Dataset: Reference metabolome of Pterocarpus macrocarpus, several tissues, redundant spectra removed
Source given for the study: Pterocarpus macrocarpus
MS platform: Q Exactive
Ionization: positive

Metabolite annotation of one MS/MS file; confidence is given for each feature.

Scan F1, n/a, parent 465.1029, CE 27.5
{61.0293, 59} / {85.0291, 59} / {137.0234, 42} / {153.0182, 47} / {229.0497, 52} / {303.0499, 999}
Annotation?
Level 2: Hyperoside | C21H20O12 | [M+H]+ | OC1C(CO)OC(Oc2c(-c3ccc(O)c(O)c3)oc3cc(O)cc(O)c3c2=O)C(O)C1O The isomer Isoquercitroside (O=c1c(OC2OC(C(O)CO)C(O)C2O)c(-c2ccc(O)c(O)c2)oc2cc(O)cc(O)c12) fits about as well. (Flavonoids).
Peak formulas, by exact mass: 61.0293 C2H5O2+; 85.0291 C4H5O2+; 137.0234 C7H5O3+; 153.0182 C7H5O4+; 229.0497 C13H9O4+; 303.0499 C15H11O7+

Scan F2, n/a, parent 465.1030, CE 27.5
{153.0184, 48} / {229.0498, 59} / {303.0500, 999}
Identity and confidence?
Ion formula C21H21O12+; adduct and structure open. Likely class: Flavonoids.
Peak formulas, by exact mass: 153.0184 C7H5O4+; 229.0498 C13H9O4+; 303.0500 C15H11O7+

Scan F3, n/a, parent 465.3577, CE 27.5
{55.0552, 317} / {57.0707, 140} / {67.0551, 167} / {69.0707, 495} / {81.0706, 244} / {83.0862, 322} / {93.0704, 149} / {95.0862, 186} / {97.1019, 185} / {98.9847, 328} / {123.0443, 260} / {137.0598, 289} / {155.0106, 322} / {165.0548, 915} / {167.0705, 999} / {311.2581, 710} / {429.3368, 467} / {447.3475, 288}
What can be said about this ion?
Ion formula C28H49O5+; adduct and structure open.
Peak formulas, by exact mass: 55.0552 C4H7+; 57.0707 C4H9+; 67.0551 C5H7+; 69.0707 C5H9+; 81.0706 C6H9+; 83.0862 C6H11+; 93.0704 C7H9+; 95.0862 C7H11+; 97.1019 C7H13+; 123.0443 C7H7O2+; 137.0598 C8H9O2+; 165.0548 C9H9O3+; 167.0705 C9H11O3+; 311.2581 C19H35O3+; 429.3368 C28H45O3+; 447.3475 C28H47O4+

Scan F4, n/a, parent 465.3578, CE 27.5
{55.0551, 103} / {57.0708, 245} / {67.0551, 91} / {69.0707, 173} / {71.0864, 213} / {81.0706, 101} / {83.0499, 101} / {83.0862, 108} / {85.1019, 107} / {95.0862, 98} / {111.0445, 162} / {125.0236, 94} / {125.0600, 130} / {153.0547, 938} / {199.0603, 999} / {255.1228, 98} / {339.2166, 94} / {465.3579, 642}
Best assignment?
Ion formula C28H49O5+; adduct and structure open.
Peak formulas, by exact mass: 55.0551 C4H7+; 57.0708 C4H9+; 67.0551 C5H7+; 69.0707 C5H9+; 71.0864 C5H11+; 81.0706 C6H9+; 83.0499 C5H7O+; 83.0862 C6H11+; 85.1019 C6H13+; 95.0862 C7H11+; 111.0445 C6H7O2+; 125.0236 C6H5O3+; 125.0600 C7H9O2+; 153.0547 C8H9O3+; 199.0603 C9H11O5+; 255.1228 C13H19O5+; 339.2166 C19H31O5+; 465.3579 C28H49O5+ precursor

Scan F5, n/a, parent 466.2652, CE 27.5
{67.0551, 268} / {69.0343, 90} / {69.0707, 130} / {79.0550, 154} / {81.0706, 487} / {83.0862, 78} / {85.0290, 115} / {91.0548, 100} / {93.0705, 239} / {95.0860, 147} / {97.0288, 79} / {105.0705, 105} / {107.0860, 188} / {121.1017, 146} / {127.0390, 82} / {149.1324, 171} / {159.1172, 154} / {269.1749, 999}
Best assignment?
Ion C21H40NO10+, likely [M+NH4]+ of C21H36O10; structure open.
Peak formulas, by exact mass: 67.0551 C5H7+; 69.0343 C4H5O+; 69.0707 C5H9+; 79.0550 C6H7+; 81.0706 C6H9+; 83.0862 C6H11+; 85.0290 C4H5O2+; 91.0548 C7H7+; 93.0705 C7H9+; 95.0860 C7H11+; 97.0288 C5H5O2+; 105.0705 C8H9+; 107.0860 C8H11+; 121.1017 C9H13+; 127.0390 C6H7O3+; 149.1324 C11H17+; 159.1172 C12H15+; 269.1749 C15H25O4+

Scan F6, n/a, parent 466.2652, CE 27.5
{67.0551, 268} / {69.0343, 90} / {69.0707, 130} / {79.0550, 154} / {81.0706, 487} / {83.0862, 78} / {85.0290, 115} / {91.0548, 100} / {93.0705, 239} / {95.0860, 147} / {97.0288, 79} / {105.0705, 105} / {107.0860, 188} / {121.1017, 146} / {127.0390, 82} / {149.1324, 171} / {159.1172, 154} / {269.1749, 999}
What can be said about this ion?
Ion C21H40NO10+, likely [M+NH4]+ of C21H36O10; structure open.
Peak formulas, by exact mass: 67.0551 C5H7+; 69.0343 C4H5O+; 69.0707 C5H9+; 79.0550 C6H7+; 81.0706 C6H9+; 83.0862 C6H11+; 85.0290 C4H5O2+; 91.0548 C7H7+; 93.0705 C7H9+; 95.0860 C7H11+; 97.0288 C5H5O2+; 105.0705 C8H9+; 107.0860 C8H11+; 121.1017 C9H13+; 127.0390 C6H7O3+; 149.1324 C11H17+; 159.1172 C12H15+; 269.1749 C15H25O4+

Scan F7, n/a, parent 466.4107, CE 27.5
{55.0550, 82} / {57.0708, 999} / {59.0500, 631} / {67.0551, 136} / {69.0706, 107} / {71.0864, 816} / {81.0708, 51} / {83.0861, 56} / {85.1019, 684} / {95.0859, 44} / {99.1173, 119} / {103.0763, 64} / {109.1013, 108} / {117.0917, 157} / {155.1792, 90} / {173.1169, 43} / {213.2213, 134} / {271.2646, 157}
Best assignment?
Ion C25H56NO6+, likely [M+NH4]+ of C25H52O6; structure open. Likely class: Organooxygen compounds.
Ranked candidates for C25H52O6 [M+NH4]+: CCCCCCCCCCOC(C)COC(C)COC(C)COC(C)COC(C)CO 0.17; CCCCCCCCCCOCC(C)OCC(C)OCC(C)OCC(C)OCC(C)O (in silico) 0.16; other 0.67
Peak formulas, by exact mass: 55.0550 C4H7+; 57.0708 C4H9+; 59.0500 C3H7O+; 67.0551 C5H7+; 69.0706 C5H9+; 71.0864 C5H11+; 81.0708 C6H9+; 83.0861 C6H11+; 85.1019 C6H13+; 95.0859 C7H11+; 99.1173 C7H15+; 103.0763 C5H11O2+; 109.1013 C8H13+; 117.0917 C6H13O2+; 155.1792 C11H23+; 173.1169 C9H17O3+; 213.2213 C14H29O+

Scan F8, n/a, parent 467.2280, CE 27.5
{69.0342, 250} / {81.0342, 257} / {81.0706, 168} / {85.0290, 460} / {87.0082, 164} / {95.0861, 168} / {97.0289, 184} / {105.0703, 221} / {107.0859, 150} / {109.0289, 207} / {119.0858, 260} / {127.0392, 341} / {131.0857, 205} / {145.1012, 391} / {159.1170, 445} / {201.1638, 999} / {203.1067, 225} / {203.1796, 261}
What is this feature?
Ion formula C24H35O9+; adduct and structure open. Likely class: Prenol lipids.
Peak formulas, by exact mass: 69.0342 C4H5O+; 81.0342 C5H5O+; 81.0706 C6H9+; 85.0290 C4H5O2+; 87.0082 C3H3O3+; 95.0861 C7H11+; 97.0289 C5H5O2+; 105.0703 C8H9+; 107.0859 C8H11+; 109.0289 C6H5O2+; 119.0858 C9H11+; 127.0392 C6H7O3+; 131.0857 C10H11+; 145.1012 C11H13+; 159.1170 C12H15+; 201.1638 C15H21+; 203.1067 C13H15O2+; 203.1796 C15H23+

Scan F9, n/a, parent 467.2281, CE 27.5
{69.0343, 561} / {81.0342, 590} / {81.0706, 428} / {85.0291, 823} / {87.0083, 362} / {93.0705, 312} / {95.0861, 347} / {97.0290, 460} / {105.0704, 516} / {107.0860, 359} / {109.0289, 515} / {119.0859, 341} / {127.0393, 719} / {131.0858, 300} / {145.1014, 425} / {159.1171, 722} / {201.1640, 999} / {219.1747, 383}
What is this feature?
Ion formula C24H35O9+; adduct and structure open. Likely class: Prenol lipids.
Peak formulas, by exact mass: 69.0343 C4H5O+; 81.0342 C5H5O+; 81.0706 C6H9+; 85.0291 C4H5O2+; 87.0083 C3H3O3+; 93.0705 C7H9+; 95.0861 C7H11+; 97.0290 C5H5O2+; 105.0704 C8H9+; 107.0860 C8H11+; 109.0289 C6H5O2+; 119.0859 C9H11+; 127.0393 C6H7O3+; 131.0858 C10H11+; 145.1014 C11H13+; 159.1171 C12H15+; 201.1640 C15H21+; 219.1747 C15H23O+

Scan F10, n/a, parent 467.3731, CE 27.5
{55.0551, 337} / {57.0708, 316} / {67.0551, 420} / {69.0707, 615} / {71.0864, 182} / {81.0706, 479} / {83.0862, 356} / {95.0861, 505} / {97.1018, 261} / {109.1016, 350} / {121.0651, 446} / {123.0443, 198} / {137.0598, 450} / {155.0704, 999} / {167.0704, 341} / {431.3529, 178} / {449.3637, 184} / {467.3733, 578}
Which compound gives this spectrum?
Ion formula C28H51O5+; adduct and structure open.
Peak formulas, by exact mass: 55.0551 C4H7+; 57.0708 C4H9+; 67.0551 C5H7+; 69.0707 C5H9+; 71.0864 C5H11+; 81.0706 C6H9+; 83.0862 C6H11+; 95.0861 C7H11+; 97.1018 C7H13+; 109.1016 C8H13+; 121.0651 C8H9O+; 123.0443 C7H7O2+; 137.0598 C8H9O2+; 155.0704 C8H11O3+; 167.0704 C9H11O3+; 431.3529 C28H47O3+; 449.3637 C28H49O4+; 467.3733 C28H51O5+ precursor

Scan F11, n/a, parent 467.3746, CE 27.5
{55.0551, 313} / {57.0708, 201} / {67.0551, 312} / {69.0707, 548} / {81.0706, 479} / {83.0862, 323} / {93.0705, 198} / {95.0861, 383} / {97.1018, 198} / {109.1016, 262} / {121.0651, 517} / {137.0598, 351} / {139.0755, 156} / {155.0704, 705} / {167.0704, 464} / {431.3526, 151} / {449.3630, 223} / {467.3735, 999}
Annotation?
Ion formula C28H51O5+; adduct and structure open.
Peak formulas, by exact mass: 55.0551 C4H7+; 57.0708 C4H9+; 67.0551 C5H7+; 69.0707 C5H9+; 81.0706 C6H9+; 83.0862 C6H11+; 93.0705 C7H9+; 95.0861 C7H11+; 97.1018 C7H13+; 109.1016 C8H13+; 121.0651 C8H9O+; 137.0598 C8H9O2+; 139.0755 C8H11O2+; 155.0704 C8H11O3+; 167.0704 C9H11O3+; 431.3526 C28H47O3+; 449.3630 C28H49O4+; 467.3735 C28H51O5+ precursor

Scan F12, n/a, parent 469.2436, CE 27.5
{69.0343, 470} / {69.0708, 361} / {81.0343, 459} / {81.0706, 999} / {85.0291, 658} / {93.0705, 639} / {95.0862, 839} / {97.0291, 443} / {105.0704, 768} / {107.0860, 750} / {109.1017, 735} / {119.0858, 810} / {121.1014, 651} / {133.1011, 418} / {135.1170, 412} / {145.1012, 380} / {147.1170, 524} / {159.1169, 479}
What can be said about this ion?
Ion C24H37O9+, likely [M+H]+ of C24H36O9; structure open.
Peak formulas, by exact mass: 69.0343 C4H5O+; 69.0708 C5H9+; 81.0343 C5H5O+; 81.0706 C6H9+; 85.0291 C4H5O2+; 93.0705 C7H9+; 95.0862 C7H11+; 97.0291 C5H5O2+; 105.0704 C8H9+; 107.0860 C8H11+; 109.1017 C8H13+; 119.0858 C9H11+; 121.1014 C9H13+; 133.1011 C10H13+; 135.1170 C10H15+; 145.1012 C11H13+; 147.1170 C11H15+; 159.1169 C12H15+

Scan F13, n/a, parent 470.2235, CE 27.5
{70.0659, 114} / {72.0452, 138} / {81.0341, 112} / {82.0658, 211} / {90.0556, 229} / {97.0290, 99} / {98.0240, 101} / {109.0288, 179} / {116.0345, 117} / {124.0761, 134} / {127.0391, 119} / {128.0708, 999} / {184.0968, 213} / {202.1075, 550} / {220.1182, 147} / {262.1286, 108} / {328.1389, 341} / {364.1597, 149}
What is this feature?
Ion formula C19H36NO12+; adduct and structure open.
Peak formulas, by exact mass: 70.0659 C4H8N+; 72.0452 C3H6NO+; 81.0341 C5H5O+; 82.0658 C5H8N+; 90.0556 C3H8NO2+; 97.0290 C5H5O2+; 98.0240 C4H4NO2+; 109.0288 C6H5O2+; 116.0345 C4H6NO3+; 124.0761 C7H10NO+; 127.0391 C6H7O3+; 128.0708 C6H10NO2+; 184.0968 C9H14NO3+; 202.1075 C9H16NO4+; 220.1182 C9H18NO5+; 262.1286 C11H20NO6+

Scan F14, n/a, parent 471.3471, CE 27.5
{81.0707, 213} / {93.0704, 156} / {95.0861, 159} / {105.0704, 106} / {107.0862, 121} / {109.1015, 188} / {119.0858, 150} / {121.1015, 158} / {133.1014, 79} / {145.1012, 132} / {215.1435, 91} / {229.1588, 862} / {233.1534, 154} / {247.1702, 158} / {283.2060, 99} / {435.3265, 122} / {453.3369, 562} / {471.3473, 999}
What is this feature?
Ion formula C30H47O4+; adduct and structure open.
Peak formulas, by exact mass: 81.0707 C6H9+; 93.0704 C7H9+; 95.0861 C7H11+; 105.0704 C8H9+; 107.0862 C8H11+; 109.1015 C8H13+; 119.0858 C9H11+; 121.1015 C9H13+; 133.1014 C10H13+; 145.1012 C11H13+; 215.1435 C15H19O+; 229.1588 C16H21O+; 233.1534 C15H21O2+; 247.1702 C16H23O2+; 283.2060 C20H27O+; 435.3265 C30H43O2+; 453.3369 C30H45O3+; 471.3473 C30H47O4+ precursor

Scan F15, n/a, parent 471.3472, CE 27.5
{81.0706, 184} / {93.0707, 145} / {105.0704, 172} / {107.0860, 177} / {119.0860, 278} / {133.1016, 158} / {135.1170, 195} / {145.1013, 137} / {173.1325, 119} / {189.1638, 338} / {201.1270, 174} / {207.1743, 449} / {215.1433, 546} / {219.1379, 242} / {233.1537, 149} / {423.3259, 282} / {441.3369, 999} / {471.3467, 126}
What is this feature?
Ion formula C30H47O4+; adduct and structure open.
Peak formulas, by exact mass: 81.0706 C6H9+; 93.0707 C7H9+; 105.0704 C8H9+; 107.0860 C8H11+; 119.0860 C9H11+; 133.1016 C10H13+; 135.1170 C10H15+; 145.1013 C11H13+; 173.1325 C13H17+; 189.1638 C14H21+; 201.1270 C14H17O+; 207.1743 C14H23O+; 215.1433 C15H19O+; 219.1379 C14H19O2+; 233.1537 C15H21O2+; 423.3259 C29H43O2+; 441.3369 C29H45O3+; 471.3467 C30H47O4+ precursor

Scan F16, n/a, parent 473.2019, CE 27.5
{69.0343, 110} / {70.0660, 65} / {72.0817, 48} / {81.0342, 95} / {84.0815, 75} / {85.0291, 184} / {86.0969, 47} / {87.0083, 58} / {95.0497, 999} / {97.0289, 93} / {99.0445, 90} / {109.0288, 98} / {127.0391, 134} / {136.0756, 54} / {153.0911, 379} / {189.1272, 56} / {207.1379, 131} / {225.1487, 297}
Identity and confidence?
Ion C22H33O11+, likely [M+H]+ of C22H32O11; structure open.
Peak formulas, by exact mass: 69.0343 C4H5O+; 81.0342 C5H5O+; 85.0291 C4H5O2+; 87.0083 C3H3O3+; 95.0497 C6H7O+; 97.0289 C5H5O2+; 99.0445 C5H7O2+; 109.0288 C6H5O2+; 127.0391 C6H7O3+; 153.0911 C9H13O2+; 189.1272 C13H17O+; 207.1379 C13H19O2+; 225.1487 C13H21O3+

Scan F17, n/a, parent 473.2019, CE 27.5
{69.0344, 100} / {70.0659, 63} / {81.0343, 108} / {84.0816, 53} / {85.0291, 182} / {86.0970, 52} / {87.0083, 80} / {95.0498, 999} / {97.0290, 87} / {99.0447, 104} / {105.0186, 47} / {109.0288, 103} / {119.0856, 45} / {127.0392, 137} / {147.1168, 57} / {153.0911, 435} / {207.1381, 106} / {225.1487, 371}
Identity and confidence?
Ion formula C22H33O11+; adduct and structure open.
Peak formulas, by exact mass: 69.0344 C4H5O+; 81.0343 C5H5O+; 85.0291 C4H5O2+; 87.0083 C3H3O3+; 95.0498 C6H7O+; 97.0290 C5H5O2+; 99.0447 C5H7O2+; 105.0186 C3H5O4+; 109.0288 C6H5O2+; 119.0856 C9H11+; 127.0392 C6H7O3+; 147.1168 C11H15+; 153.0911 C9H13O2+; 207.1381 C13H19O2+; 225.1487 C13H21O3+

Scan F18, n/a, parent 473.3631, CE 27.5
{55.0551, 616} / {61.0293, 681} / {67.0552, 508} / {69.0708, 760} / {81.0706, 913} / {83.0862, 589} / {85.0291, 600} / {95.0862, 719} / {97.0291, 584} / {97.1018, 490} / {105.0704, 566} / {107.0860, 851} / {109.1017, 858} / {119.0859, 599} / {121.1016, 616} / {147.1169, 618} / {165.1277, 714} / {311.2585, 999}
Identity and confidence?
Ion formula C30H49O4+; adduct and structure open.
Ranked candidates for C30H48O4 [M+H]+: Maslinic acid, CC1(C)CCC2(C(=O)O)CCC3(C)C(=CCC4C5(C)CC(O)C(O)C(C)(C)C5CCC43C)C2C1 0.17; Corosolic acid, CC1CCC2(C(=O)O)CCC3(C)C(=CCC4C5(C)CC(O)C(O)C(C)(C)C5CCC43C)C2C1C 0.06; other 0.77
Peak formulas, by exact mass: 55.0551 C4H7+; 61.0293 C2H5O2+; 67.0552 C5H7+; 69.0708 C5H9+; 81.0706 C6H9+; 83.0862 C6H11+; 85.0291 C4H5O2+; 95.0862 C7H11+; 97.0291 C5H5O2+; 97.1018 C7H13+; 105.0704 C8H9+; 107.0860 C8H11+; 109.1017 C8H13+; 119.0859 C9H11+; 121.1016 C9H13+; 147.1169 C11H15+; 165.1277 C11H17O+; 311.2585 C19H35O3+

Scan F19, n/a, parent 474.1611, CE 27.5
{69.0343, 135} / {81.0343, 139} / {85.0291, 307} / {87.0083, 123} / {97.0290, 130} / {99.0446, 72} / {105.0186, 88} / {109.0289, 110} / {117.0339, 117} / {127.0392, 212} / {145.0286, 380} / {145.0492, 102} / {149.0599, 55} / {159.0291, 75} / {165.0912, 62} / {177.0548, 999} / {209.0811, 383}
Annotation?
Ion C20H28NO12+, likely [M+NH4]+ of C20H24O12; structure open. Likely class: Organooxygen compounds.
Ranked candidates for C20H24O12 [M+NH4]+: COC(=O)C=Cc1ccc(OC2OC(COC(=O)CC(=O)O)C(O)C(O)C2O)c(OC)c1 (in silico) 0.15; other 0.85
Peak formulas, by exact mass: 69.0343 C4H5O+; 81.0343 C5H5O+; 85.0291 C4H5O2+; 87.0083 C3H3O3+; 97.0290 C5H5O2+; 99.0446 C5H7O2+; 105.0186 C3H5O4+; 109.0289 C6H5O2+; 117.0339 C8H5O+; 127.0392 C6H7O3+; 145.0286 C9H5O2+; 145.0492 C6H9O4+; 149.0599 C9H9O2+; 159.0291 C6H7O5+; 165.0912 C10H13O2+; 177.0548 C10H9O3+; 209.0811 C11H13O4+

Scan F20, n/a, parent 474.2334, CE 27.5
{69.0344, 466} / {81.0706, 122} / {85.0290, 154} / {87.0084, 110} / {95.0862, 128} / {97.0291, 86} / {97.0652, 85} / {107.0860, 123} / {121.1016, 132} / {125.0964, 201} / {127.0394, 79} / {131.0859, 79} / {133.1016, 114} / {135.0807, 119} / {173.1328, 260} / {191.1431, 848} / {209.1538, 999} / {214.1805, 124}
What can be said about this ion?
Ion C22H36NO10+, likely [M+NH4]+ of C22H32O10; structure open.
Peak formulas, by exact mass: 69.0344 C4H5O+; 81.0706 C6H9+; 85.0290 C4H5O2+; 87.0084 C3H3O3+; 95.0862 C7H11+; 97.0291 C5H5O2+; 97.0652 C6H9O+; 107.0860 C8H11+; 121.1016 C9H13+; 125.0964 C8H13O+; 127.0394 C6H7O3+; 131.0859 C10H11+; 133.1016 C10H13+; 135.0807 C9H11O+; 173.1328 C13H17+; 191.1431 C13H19O+; 209.1538 C13H21O2+; 214.1805 C12H24NO2+

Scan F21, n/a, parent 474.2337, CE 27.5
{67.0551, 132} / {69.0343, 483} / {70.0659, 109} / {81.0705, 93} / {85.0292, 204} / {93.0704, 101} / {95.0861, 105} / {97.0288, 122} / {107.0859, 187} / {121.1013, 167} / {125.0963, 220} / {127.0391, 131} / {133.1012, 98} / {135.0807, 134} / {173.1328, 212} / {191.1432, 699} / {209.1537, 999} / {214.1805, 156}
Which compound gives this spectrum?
Ion C22H36NO10+, likely [M+NH4]+ of C22H32O10; structure open.
Peak formulas, by exact mass: 67.0551 C5H7+; 69.0343 C4H5O+; 81.0705 C6H9+; 85.0292 C4H5O2+; 93.0704 C7H9+; 95.0861 C7H11+; 97.0288 C5H5O2+; 107.0859 C8H11+; 121.1013 C9H13+; 125.0963 C8H13O+; 127.0391 C6H7O3+; 133.1012 C10H13+; 135.0807 C9H11O+; 173.1328 C13H17+; 191.1432 C13H19O+; 209.1537 C13H21O2+; 214.1805 C12H24NO2+

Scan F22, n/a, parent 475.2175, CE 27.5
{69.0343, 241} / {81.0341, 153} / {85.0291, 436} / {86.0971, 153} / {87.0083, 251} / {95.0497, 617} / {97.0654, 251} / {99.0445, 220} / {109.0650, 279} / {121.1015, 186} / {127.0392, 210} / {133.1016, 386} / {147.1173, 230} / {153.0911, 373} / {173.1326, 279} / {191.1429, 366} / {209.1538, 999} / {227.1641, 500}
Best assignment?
Formula C22H34O11 ([M+H]+), rings plus double bonds: 6. No structure assigned.
Peak formulas, by exact mass: 69.0343 C4H5O+; 81.0341 C5H5O+; 85.0291 C4H5O2+; 87.0083 C3H3O3+; 95.0497 C6H7O+; 97.0654 C6H9O+; 99.0445 C5H7O2+; 109.0650 C7H9O+; 121.1015 C9H13+; 127.0392 C6H7O3+; 133.1016 C10H13+; 147.1173 C11H15+; 153.0911 C9H13O2+; 173.1326 C13H17+; 191.1429 C13H19O+; 209.1538 C13H21O2+; 227.1641 C13H23O3+

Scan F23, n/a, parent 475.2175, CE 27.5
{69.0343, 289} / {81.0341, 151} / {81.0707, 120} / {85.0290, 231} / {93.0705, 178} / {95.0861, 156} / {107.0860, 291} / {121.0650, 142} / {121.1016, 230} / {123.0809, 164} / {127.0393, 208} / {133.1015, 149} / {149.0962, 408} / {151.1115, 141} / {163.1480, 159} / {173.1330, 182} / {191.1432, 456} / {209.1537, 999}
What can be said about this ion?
Ion formula C22H35O11+; adduct and structure open.
Peak formulas, by exact mass: 69.0343 C4H5O+; 81.0341 C5H5O+; 81.0707 C6H9+; 85.0290 C4H5O2+; 93.0705 C7H9+; 95.0861 C7H11+; 107.0860 C8H11+; 121.0650 C8H9O+; 121.1016 C9H13+; 123.0809 C8H11O+; 127.0393 C6H7O3+; 133.1015 C10H13+; 149.0962 C10H13O+; 151.1115 C10H15O+; 163.1480 C12H19+; 173.1330 C13H17+; 191.1432 C13H19O+; 209.1537 C13H21O2+

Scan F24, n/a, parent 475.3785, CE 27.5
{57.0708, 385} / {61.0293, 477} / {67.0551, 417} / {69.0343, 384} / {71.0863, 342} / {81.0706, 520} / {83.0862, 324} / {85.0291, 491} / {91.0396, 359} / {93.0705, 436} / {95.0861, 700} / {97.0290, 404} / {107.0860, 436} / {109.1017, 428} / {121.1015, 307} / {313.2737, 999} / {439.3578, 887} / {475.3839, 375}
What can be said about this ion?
Ion formula C30H51O4+; adduct and structure open.
Peak formulas, by exact mass: 57.0708 C4H9+; 61.0293 C2H5O2+; 67.0551 C5H7+; 69.0343 C4H5O+; 71.0863 C5H11+; 81.0706 C6H9+; 83.0862 C6H11+; 85.0291 C4H5O2+; 91.0396 C3H7O3+; 93.0705 C7H9+; 95.0861 C7H11+; 97.0290 C5H5O2+; 107.0860 C8H11+; 109.1017 C8H13+; 121.1015 C9H13+; 313.2737 C19H37O3+; 439.3578 C30H47O2+; 475.3839 C30H51O4+ precursor

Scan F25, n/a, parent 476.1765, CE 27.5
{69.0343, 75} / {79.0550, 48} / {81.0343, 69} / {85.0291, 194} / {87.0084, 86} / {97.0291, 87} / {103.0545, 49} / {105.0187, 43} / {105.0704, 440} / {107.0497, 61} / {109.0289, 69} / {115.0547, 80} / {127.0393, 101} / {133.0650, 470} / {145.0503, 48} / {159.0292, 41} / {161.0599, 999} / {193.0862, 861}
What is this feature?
Ion C20H30NO12+, likely [M+NH4]+ of C20H26O12; structure open. Likely class: Organooxygen compounds.
Ranked candidates for C20H26O12 [M+NH4]+: COc1cc(C=CCO)cc(OC)c1OC1OC(COC(=O)CC(=O)O)C(O)C(O)C1O (in silico) 0.20; other 0.80
Peak formulas, by exact mass: 69.0343 C4H5O+; 79.0550 C6H7+; 81.0343 C5H5O+; 85.0291 C4H5O2+; 87.0084 C3H3O3+; 97.0291 C5H5O2+; 103.0545 C8H7+; 105.0187 C3H5O4+; 105.0704 C8H9+; 107.0497 C7H7O+; 109.0289 C6H5O2+; 115.0547 C9H7+; 127.0393 C6H7O3+; 133.0650 C9H9O+; 145.0503 C6H9O4+; 159.0292 C6H7O5+; 161.0599 C10H9O2+; 193.0862 C11H13O3+

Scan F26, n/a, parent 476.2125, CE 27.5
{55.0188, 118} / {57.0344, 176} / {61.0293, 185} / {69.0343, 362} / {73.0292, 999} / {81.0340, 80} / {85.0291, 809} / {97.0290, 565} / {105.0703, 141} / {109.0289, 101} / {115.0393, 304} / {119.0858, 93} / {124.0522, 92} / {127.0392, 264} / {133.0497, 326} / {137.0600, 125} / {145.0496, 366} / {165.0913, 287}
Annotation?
Ion C21H34NO11+, likely [M+NH4]+ of C21H30O11; structure open. Likely class: Organooxygen compounds.
Ranked candidates for C21H30O11 [M+NH4]+: Gein, C=CCc1ccc(OC2OC(COC3OCC(O)C(O)C3O)C(O)C(O)C2O)c(OC)c1 0.44; other 0.56
Peak formulas, by exact mass: 55.0188 C3H3O+; 57.0344 C3H5O+; 61.0293 C2H5O2+; 69.0343 C4H5O+; 73.0292 C3H5O2+; 81.0340 C5H5O+; 85.0291 C4H5O2+; 97.0290 C5H5O2+; 105.0703 C8H9+; 109.0289 C6H5O2+; 115.0393 C5H7O3+; 119.0858 C9H11+; 127.0392 C6H7O3+; 133.0497 C5H9O4+; 137.0600 C8H9O2+; 145.0496 C6H9O4+; 165.0913 C10H13O2+

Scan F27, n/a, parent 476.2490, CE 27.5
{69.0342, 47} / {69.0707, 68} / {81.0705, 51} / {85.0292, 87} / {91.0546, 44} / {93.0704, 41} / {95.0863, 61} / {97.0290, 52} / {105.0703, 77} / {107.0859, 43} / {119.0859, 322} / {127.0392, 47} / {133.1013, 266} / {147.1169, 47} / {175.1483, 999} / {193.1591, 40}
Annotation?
Ion C22H38NO10+, likely [M+NH4]+ of C22H34O10; structure open. Likely class: Prenol lipids.
Peak formulas, by exact mass: 69.0342 C4H5O+; 69.0707 C5H9+; 81.0705 C6H9+; 85.0292 C4H5O2+; 91.0546 C7H7+; 93.0704 C7H9+; 95.0863 C7H11+; 97.0290 C5H5O2+; 105.0703 C8H9+; 107.0859 C8H11+; 119.0859 C9H11+; 127.0392 C6H7O3+; 133.1013 C10H13+; 147.1169 C11H15+; 175.1483 C13H19+; 193.1591 C13H21O+

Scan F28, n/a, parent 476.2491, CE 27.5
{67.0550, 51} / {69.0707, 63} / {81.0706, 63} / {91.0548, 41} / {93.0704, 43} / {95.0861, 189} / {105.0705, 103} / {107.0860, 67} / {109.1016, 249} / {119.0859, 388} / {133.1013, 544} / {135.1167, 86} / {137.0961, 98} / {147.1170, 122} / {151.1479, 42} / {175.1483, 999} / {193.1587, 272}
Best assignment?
Ion C22H38NO10+, likely [M+NH4]+ of C22H34O10; structure open.
Ranked candidates for C22H34O10 [M+NH4]+: CC1=CC(=O)CC(C)(C)C1CCC(C)OC1OC(COC(=O)CC(=O)O)C(O)C(O)C1O 0.26; other 0.74
Peak formulas, by exact mass: 67.0550 C5H7+; 69.0707 C5H9+; 81.0706 C6H9+; 91.0548 C7H7+; 93.0704 C7H9+; 95.0861 C7H11+; 105.0705 C8H9+; 107.0860 C8H11+; 109.1016 C8H13+; 119.0859 C9H11+; 133.1013 C10H13+; 135.1167 C10H15+; 137.0961 C9H13O+; 147.1170 C11H15+; 151.1479 C11H19+; 175.1483 C13H19+; 193.1587 C13H21O+

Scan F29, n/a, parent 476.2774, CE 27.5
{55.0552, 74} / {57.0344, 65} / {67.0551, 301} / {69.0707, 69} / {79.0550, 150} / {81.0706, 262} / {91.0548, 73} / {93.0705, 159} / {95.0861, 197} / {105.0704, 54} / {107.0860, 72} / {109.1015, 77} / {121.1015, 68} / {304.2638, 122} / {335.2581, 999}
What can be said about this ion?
[M+H]+ of LPE 18:3, C23H42NO7P (rule-based lipid annotation). The chain is known only by its carbons and double bonds.
Peak formulas, by exact mass: 55.0552 C4H7+; 57.0344 C3H5O+; 67.0551 C5H7+; 69.0707 C5H9+; 79.0550 C6H7+; 81.0706 C6H9+; 91.0548 C7H7+; 93.0705 C7H9+; 95.0861 C7H11+; 105.0704 C8H9+; 107.0860 C8H11+; 109.1015 C8H13+; 121.1015 C9H13+; 304.2638 C20H34NO+; 335.2581 C21H35O3+
